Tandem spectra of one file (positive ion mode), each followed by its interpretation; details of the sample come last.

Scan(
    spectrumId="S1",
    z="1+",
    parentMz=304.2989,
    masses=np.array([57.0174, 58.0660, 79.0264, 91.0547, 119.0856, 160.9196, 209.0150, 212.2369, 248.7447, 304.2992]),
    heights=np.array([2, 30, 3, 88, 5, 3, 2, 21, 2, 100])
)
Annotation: [M]+ of C21H38N: Benzododecinium, CCCCCCCCCCCC[N+](C)(C)Cc1ccccc1, or an isomer much like it. Estimated probability 0.97. RT 6.1 min. CE 40.
Candidates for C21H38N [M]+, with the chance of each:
Benzododecinium, CCCCCCCCCCCC[N+](C)(C)Cc1ccccc1: 97%
none of these: 3%

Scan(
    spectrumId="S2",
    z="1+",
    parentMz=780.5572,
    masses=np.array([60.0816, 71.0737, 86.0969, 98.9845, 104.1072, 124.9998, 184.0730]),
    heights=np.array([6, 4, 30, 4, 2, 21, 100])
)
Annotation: [M+H]+ of PC 36:5, C44H78NO8P (rule-based lipid annotation). Only the total of carbons and double bonds is known. RT 6.1 min. CE 40.

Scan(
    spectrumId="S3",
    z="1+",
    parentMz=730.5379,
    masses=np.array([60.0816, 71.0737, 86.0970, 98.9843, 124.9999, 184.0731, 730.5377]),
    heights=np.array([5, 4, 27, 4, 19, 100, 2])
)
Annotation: Lipid: PC 32:2 (C40H76NO8P, [M+H]+). RT 6.1 min. CE 40.

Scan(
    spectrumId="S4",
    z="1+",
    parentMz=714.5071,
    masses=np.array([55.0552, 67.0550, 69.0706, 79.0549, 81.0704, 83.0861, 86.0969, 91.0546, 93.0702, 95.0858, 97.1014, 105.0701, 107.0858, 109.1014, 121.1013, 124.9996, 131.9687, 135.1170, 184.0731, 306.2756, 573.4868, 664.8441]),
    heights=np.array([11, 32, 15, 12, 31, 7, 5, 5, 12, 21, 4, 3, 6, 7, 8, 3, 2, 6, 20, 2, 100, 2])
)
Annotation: Ion formula C39H73NO8P+; adduct and structure open. Estimated probability 1.00. RT 5.9 min. CE 40.

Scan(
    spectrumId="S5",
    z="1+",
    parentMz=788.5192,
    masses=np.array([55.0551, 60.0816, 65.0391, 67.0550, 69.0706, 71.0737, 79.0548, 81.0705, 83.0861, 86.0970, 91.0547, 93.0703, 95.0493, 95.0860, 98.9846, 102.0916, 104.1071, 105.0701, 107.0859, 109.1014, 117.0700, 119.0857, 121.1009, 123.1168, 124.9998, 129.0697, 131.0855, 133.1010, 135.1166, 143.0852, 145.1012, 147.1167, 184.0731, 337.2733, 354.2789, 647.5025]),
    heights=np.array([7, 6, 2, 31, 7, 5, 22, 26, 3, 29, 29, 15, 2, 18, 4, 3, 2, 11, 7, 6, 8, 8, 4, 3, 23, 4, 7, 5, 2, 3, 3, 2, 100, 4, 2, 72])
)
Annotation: Assigned ions: 124.9998 C2H6O4P+, 91.0547 C7H7+, 86.0970 C5H12N+, 81.0705 C6H9+, 79.0548 C6H7+, 67.0550 C5H7+. Ion formula C45H75NO8P+; adduct and structure open. Class: Glycerophospholipids. Estimated probability 1.00. RT 6.0 min. CE 40.

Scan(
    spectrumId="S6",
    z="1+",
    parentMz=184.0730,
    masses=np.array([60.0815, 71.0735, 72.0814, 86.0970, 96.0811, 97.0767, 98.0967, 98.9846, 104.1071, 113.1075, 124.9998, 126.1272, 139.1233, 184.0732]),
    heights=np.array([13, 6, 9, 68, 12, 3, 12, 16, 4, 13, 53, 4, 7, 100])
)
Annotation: Ion formula C5H15NO4P+; adduct and structure open. May be an in-source fragment. Estimated probability 1.00. RT 6.0 min. CE 40.

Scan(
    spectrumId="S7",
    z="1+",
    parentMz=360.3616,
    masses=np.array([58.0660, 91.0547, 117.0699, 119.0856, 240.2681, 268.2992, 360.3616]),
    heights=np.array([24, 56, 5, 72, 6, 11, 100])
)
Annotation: Likely formula C25H46N ([M]+, ion C25H46N+). Class: Benzene and substituted derivatives. Estimated probability 0.97. RT 5.9 min. CE 40.
Candidates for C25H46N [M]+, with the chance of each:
(4-ethylphenyl)methyl-dimethyl-tetradecylazanium, CCCCCCCCCCCCCC[N+](C)(C)Cc1ccc(CC)cc1: 49%
Cetalkonium, CCCCCCCCCCCCCCCC[N+](C)(C)Cc1ccccc1: 13%
none of these: 38%

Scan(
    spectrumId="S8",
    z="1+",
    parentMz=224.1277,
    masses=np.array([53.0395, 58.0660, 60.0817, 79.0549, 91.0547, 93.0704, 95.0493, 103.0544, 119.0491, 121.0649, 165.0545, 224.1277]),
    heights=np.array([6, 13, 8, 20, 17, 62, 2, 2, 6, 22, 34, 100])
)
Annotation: Assigned ions: 165.0545 C9H9O3+, 93.0704 C7H9+. Ion formula C12H18NO3+; adduct and structure open. Estimated probability 1.00. RT 6.1 min. CE 40.
Candidates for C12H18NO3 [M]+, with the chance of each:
tyrosine betaine, C[N+](C)(C)C(Cc1ccc(O)cc1)C(=O)O: 10%
C[N+](C)(C)CC(OC(=O)O)c1ccccc1 (in silico): 5%
none of these: 85%

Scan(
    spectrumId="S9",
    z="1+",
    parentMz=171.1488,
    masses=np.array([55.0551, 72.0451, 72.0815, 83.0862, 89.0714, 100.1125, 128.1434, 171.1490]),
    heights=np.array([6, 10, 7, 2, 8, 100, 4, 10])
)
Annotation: Peaks explained: 100.1125 C6H14N+, 72.0451 C3H6NO+. Likely formula C9H18N2O ([M+H]+, ion C9H19N2O+). Estimated probability 0.93. RT 5.9 min. CE 40.
Candidates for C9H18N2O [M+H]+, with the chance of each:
3-amino-N-cyclohexylpropanamide, NCCC(=O)NC1CCCCC1: 4%
1-Cyclohexyl-3-ethylurea, CCNC(=O)NC1CCCCC1: 4%
2-amino-N-cyclohexylpropanamide, CC(N)C(=O)NC1CCCCC1: 3%
none of these: 89%

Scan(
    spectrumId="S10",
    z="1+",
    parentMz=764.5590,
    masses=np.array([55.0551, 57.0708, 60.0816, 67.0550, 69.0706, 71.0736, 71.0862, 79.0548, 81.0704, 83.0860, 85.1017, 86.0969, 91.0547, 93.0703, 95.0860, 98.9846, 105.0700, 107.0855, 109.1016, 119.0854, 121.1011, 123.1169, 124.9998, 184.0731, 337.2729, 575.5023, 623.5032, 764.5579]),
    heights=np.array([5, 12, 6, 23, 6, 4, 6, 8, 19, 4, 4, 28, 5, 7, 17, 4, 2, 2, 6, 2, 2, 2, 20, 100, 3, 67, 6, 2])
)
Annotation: Assigned ions: 575.5023 C37H67O4+, 124.9998 C2H6O4P+, 95.0860 C7H11+, 86.0969 C5H12N+, 81.0704 C6H9+, 67.0550 C5H7+. Likely formula C44H78NO7P ([M+H]+, ion C44H79NO7P+). Class: Glycerophospholipids. Estimated probability 0.91. RT 5.9 min. CE 40.

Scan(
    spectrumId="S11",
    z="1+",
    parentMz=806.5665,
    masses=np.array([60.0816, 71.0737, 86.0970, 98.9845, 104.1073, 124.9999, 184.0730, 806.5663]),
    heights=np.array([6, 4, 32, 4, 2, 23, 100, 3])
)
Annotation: Main product ions: 124.9999 C2H6O4P+, 86.0970 C5H12N+, 60.0816 C3H10N+. phosphatidylcholine; PC 38:6; C46H80NO8P; [M+H]+. RT 6.1 min. CE 40.

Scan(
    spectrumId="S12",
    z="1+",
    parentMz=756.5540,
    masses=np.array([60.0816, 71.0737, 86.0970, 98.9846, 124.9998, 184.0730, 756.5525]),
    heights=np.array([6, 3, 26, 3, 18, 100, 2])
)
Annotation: Main product ions: 124.9998 C2H6O4P+, 86.0970 C5H12N+. [M+H]+ of PC 34:3, C42H78NO8P (rule-based lipid annotation). RT 6.0 min. CE 40.

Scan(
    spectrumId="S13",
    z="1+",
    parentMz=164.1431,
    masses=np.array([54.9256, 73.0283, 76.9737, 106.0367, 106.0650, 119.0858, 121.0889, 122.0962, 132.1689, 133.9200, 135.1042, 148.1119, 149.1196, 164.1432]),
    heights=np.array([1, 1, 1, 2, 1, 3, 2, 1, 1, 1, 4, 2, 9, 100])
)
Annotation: Likely formula C11H17N ([M+H]+, ion C11H18N+). Estimated probability 0.91. RT 6.1 min. CE 40.

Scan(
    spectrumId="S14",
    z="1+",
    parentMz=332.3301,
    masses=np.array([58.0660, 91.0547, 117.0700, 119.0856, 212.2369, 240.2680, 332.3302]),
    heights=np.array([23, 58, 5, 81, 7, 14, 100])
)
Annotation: Main product ions: 119.0856 C9H11+, 91.0547 C7H7+. Tentative composition C23H42N+. Estimated probability 0.79. RT 6.0 min. CE 40.
Candidates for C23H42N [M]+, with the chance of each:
dodecyl-[(4-ethylphenyl)methyl]-dimethylazanium, CCCCCCCCCCCC[N+](C)(C)Cc1ccc(CC)cc1: 27%
Benzyl-dimethyl-tetradecylammonium, CCCCCCCCCCCCCC[N+](C)(C)Cc1ccccc1: 8%
dodecyl-dimethyl-(1-phenylpropan-2-yl)azanium, CCCCCCCCCCCC[N+](C)(C)C(C)Cc1ccccc1: 6%
none of these: 59%

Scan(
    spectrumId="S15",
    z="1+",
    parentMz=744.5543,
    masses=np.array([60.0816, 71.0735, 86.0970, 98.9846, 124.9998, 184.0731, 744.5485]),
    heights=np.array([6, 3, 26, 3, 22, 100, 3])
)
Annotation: Ion formula C41H79NO8P+; adduct and structure open. Class: Glycerophospholipids. Estimated probability 0.99. RT 5.9 min. CE 40.

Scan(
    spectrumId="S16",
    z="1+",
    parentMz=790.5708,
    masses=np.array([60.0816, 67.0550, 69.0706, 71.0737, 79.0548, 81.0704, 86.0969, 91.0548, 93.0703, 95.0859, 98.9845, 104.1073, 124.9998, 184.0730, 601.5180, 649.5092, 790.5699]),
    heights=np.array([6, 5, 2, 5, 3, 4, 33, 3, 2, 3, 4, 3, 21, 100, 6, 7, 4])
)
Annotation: Level 3: PC O-38:7 | C46H80NO7P | [M+H]+. RT 5.9 min. CE 40.

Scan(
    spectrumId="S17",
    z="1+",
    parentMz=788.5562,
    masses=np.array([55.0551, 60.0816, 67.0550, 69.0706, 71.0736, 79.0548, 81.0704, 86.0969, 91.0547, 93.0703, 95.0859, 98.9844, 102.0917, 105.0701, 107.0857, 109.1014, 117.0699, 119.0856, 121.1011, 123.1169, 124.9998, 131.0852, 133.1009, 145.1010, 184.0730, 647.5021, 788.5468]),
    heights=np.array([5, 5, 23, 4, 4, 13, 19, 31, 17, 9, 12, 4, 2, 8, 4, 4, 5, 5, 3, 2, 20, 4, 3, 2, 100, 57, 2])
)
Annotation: Ion formula C44H80NNaO7P+; adduct and structure open. Class: Glycerophospholipids. Another ion of the same compound would help confirm this. Estimated probability 0.96. RT 6.1 min. CE 40.

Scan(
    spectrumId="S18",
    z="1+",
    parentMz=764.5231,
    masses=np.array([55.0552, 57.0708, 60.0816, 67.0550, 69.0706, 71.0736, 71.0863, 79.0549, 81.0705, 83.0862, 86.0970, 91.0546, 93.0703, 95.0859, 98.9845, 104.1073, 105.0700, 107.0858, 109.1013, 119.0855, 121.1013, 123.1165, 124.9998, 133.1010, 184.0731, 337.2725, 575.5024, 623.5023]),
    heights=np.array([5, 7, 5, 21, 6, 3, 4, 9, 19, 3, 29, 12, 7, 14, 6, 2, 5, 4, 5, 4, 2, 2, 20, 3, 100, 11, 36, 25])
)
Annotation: Fragment formulas: 575.5024 C37H67O4+, 86.0970 C5H12N+. Ion formula C43H75NO8P+; adduct and structure open. Estimated probability 1.00. RT 5.9 min. CE 40.

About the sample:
Species: Mus musculus
Mass spectrometer: Thermo Q Exactive Plus Orbitrap
Material: heart
Genotype: Fgf21 floxed control (wild type)
Method: positive ion mode, reversed phase C18
Time: 2 weeks post-surgery
Treatment: transverse aortic constriction
Data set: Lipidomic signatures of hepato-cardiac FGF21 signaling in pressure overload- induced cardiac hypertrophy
